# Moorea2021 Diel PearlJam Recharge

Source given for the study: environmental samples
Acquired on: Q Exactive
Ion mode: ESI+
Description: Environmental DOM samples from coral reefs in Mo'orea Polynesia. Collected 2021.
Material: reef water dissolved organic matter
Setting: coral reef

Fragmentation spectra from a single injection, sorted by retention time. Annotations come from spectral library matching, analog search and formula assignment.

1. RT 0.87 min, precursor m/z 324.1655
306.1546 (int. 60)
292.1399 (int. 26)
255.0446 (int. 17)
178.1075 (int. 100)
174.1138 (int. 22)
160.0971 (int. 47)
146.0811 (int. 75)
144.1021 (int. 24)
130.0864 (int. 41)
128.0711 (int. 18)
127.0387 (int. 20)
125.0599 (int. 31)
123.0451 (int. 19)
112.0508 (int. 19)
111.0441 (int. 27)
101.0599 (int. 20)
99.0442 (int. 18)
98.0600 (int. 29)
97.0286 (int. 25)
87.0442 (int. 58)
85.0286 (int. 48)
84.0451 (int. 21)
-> Ion formula C13H26NO8+; adduct and structure open. (p = 0.98).
Peak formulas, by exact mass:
306.1546: C13H24NO7+
292.1399: C12H22NO7+
178.1075: C7H16NO4+
160.0971: C7H14NO3+
146.0811: C6H12NO3+
144.1021: C7H14NO2+
130.0864: C6H12NO2+
128.0711: C6H10NO2+
127.0387: C6H7O3+
125.0599: C7H9O2+
123.0451: C7H7O2+
111.0441: C6H7O2+
101.0599: C5H9O2+
99.0442: C5H7O2+
98.0600: C5H8NO+
97.0286: C5H5O2+
87.0442: C4H7O2+
85.0286: C4H5O2+
84.0451: C4H6NO+

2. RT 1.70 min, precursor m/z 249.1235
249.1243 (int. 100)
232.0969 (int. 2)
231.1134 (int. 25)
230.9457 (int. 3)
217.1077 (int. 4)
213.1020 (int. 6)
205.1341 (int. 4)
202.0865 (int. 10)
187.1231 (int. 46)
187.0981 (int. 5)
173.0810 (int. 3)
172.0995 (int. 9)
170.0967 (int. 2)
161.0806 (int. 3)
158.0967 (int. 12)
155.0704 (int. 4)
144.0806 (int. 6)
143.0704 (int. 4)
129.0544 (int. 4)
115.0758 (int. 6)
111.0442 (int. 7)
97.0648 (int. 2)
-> Ion C13H17N2O3+, likely [M+H]+ of C13H16N2O3; structure open. (p = 0.87).
Peak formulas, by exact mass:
249.1243: C13H17N2O3+ (precursor)
232.0969: C13H14NO3+
231.1134: C13H15N2O2+
213.1020: C13H13N2O+
205.1341: C12H17N2O+
202.0865: C12H12NO2+
187.1231: C12H15N2+
172.0995: C11H12N2+•
170.0967: C12H12N+
158.0967: C11H12N+
155.0704: C8H11O3+
144.0806: C10H10N+
143.0704: C7H11O3+
129.0544: C6H9O3+
115.0758: C6H11O2+
111.0442: C6H7O2+
97.0648: C6H9O+

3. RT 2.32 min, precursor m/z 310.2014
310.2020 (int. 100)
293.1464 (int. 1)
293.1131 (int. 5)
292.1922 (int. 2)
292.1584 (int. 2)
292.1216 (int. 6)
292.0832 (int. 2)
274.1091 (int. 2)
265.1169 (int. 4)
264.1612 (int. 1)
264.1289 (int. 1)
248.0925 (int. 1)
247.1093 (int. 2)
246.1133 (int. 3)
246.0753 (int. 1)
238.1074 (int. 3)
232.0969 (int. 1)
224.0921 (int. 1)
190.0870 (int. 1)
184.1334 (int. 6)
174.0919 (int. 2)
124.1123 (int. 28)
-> Ion formula C17H28NO4+; adduct and structure open. (p = 0.98).
Peak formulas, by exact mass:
310.2020: C17H28NO4+ (precursor)
238.1074: C12H16NO4+
224.0921: C11H14NO4+
184.1334: C10H18NO2+
124.1123: C8H14N+

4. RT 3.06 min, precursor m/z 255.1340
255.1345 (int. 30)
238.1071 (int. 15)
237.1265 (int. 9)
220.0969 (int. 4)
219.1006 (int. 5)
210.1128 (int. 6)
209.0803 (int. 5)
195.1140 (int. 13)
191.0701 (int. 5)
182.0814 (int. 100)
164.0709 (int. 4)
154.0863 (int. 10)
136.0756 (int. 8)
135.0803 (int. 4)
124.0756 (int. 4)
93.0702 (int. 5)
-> Ion formula C12H19N2O4+; adduct and structure open. (p = 0.98).
Peak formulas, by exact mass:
255.1345: C12H19N2O4+ (precursor)
238.1071: C12H16NO4+
220.0969: C12H14NO3+
210.1128: C11H16NO3+
209.0803: C11H13O4+
191.0701: C11H11O3+
182.0814: C9H12NO3+
164.0709: C9H10NO2+
154.0863: C8H12NO2+
136.0756: C8H10NO+
135.0803: C9H11O+
124.0756: C7H10NO+
93.0702: C7H9+

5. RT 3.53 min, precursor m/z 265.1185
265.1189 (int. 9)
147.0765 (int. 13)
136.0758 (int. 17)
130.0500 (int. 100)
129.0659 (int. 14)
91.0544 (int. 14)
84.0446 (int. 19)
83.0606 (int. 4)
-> Neutral formula C13H16N2O4 ([M+H]+); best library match Phenylacetylglutamine, SMILES c1cccc(CC(O)=NC(CCC(=N)O)C(=O)O)c1.
Peak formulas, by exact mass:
265.1189: C13H17N2O4+ (precursor)
147.0765: C5H11N2O3+
136.0758: C8H10NO+
130.0500: C5H8NO3+
129.0659: C5H9N2O2+
91.0544: C7H7+ benzyl/tropylium
84.0446: C4H6NO+
83.0606: C4H7N2+

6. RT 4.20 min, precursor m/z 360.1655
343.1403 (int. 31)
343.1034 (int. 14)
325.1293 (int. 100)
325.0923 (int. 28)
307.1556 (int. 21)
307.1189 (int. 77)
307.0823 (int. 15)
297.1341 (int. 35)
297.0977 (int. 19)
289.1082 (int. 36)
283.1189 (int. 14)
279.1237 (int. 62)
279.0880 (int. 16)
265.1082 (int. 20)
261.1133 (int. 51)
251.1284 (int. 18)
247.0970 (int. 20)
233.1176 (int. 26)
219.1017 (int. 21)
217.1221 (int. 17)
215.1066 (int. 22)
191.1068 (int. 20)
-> Ion C16H26NO8+, likely [M+NH4]+ of C16H22O8; structure open. (p = 0.97).
Peak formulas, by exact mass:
325.1293: C16H21O7+
307.1189: C16H19O6+
297.1341: C15H21O6+
297.0977: C14H17O7+
289.1082: C16H17O5+
279.1237: C15H19O5+
265.1082: C14H17O5+
261.1133: C15H17O4+
251.1284: C14H19O4+
247.0970: C14H15O4+
233.1176: C14H17O3+
219.1017: C13H15O3+
217.1221: C14H17O2+
215.1066: C14H15O2+
191.1068: C12H15O2+

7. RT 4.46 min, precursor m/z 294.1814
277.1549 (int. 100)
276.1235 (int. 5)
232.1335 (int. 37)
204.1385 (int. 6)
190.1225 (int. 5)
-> Ion formula C15H24N3O3+; adduct and structure open. (p = 0.99).
Peak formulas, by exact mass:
277.1549: C15H21N2O3+
232.1335: C14H18NO2+
204.1385: C13H18NO+
190.1225: C12H16NO+

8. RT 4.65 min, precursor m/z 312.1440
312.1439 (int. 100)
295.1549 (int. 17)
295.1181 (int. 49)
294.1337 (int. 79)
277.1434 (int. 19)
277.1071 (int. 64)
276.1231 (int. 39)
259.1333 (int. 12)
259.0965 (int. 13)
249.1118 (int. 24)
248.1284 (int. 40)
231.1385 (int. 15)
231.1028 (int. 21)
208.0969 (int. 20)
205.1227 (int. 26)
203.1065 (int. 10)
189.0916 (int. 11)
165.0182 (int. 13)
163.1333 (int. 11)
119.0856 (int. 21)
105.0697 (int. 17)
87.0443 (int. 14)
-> Ion formula C15H22NO6+; adduct and structure open. (p = 1.00).
Peak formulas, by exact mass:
312.1439: C15H22NO6+ (precursor)
295.1181: C15H19O6+
294.1337: C15H20NO5+
277.1071: C15H17O5+
276.1231: C15H18NO4+
259.0965: C15H15O4+
249.1118: C14H17O4+
248.1284: C14H18NO3+
208.0969: C11H14NO3+
205.1227: C13H17O2+
203.1065: C13H15O2+
189.0916: C12H13O2+
165.0182: C8H5O4+
119.0856: C9H11+
105.0697: C8H9+
87.0443: C4H7O2+

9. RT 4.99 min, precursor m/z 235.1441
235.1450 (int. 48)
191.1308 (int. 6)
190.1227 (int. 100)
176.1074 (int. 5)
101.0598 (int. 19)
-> Ion C13H19N2O2+, likely [M+H]+ of C13H18N2O2; structure open. (p = 0.87).
Peak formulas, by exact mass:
235.1450: C13H19N2O2+ (precursor)
190.1227: C12H16NO+
176.1074: C11H14NO+
101.0598: C5H9O2+

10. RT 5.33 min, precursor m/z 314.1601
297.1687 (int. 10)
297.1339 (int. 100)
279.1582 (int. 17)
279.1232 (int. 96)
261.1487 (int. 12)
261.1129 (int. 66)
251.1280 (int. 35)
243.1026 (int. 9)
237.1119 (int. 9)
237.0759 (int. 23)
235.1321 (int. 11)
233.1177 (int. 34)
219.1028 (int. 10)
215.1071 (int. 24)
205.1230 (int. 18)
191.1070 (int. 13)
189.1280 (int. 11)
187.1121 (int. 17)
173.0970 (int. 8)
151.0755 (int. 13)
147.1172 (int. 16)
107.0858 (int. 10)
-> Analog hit: Ambrosic acid | C=C(C(=O)O)C1CC2(C)C(=O)CCC23OC1CC3C | [M+NH4]+ | delta +31.9898 | +O2. 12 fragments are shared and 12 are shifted. Ion C15H24NO6+, neutral C15H20O6. Treat the relationship as a lead only.
Peak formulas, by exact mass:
297.1339: C15H21O6+
279.1232: C15H19O5+
261.1129: C15H17O4+
251.1280: C14H19O4+
243.1026: C15H15O3+
233.1177: C14H17O3+
215.1071: C14H15O2+
205.1230: C13H17O2+
191.1070: C12H15O2+
187.1121: C13H15O+
173.0970: C12H13O+
151.0755: C9H11O2+
147.1172: C11H15+
107.0858: C8H11+

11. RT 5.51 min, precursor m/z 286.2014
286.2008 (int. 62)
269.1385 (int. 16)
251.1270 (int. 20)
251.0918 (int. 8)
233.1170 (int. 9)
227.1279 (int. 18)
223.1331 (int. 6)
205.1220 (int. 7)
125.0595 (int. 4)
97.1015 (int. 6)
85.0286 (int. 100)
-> [M+H]+ of CAR 8:1, C15H27NO4 (rule-based lipid annotation).
Peak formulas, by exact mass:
286.2008: C15H28NO4+ (precursor)
227.1279: C12H19O4+
223.1331: C13H19O3+
205.1220: C13H17O2+
125.0595: C7H9O2+
97.1015: C7H13+
85.0286: C4H5O2+

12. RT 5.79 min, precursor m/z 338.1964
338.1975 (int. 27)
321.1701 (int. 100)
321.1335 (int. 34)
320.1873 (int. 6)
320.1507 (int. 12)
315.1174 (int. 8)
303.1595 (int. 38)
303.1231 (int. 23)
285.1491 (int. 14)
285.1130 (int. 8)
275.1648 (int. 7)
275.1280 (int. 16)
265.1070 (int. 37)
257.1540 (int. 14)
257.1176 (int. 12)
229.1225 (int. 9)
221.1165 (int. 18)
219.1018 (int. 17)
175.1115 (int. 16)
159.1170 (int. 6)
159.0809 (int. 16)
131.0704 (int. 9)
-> Ion formula C18H28NO5+; adduct and structure open. (p = 1.00).
Peak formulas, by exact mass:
338.1975: C18H28NO5+ (precursor)
321.1701: C18H25O5+
303.1595: C18H23O4+
285.1491: C18H21O3+
275.1648: C17H23O3+
275.1280: C16H19O4+
265.1070: C14H17O5+
257.1540: C17H21O2+
257.1176: C16H17O3+
229.1225: C15H17O2+
221.1165: C13H17O3+
219.1018: C13H15O3+
175.1115: C12H15O+
159.1170: C12H15+
159.0809: C11H11O+
131.0704: C6H11O3+
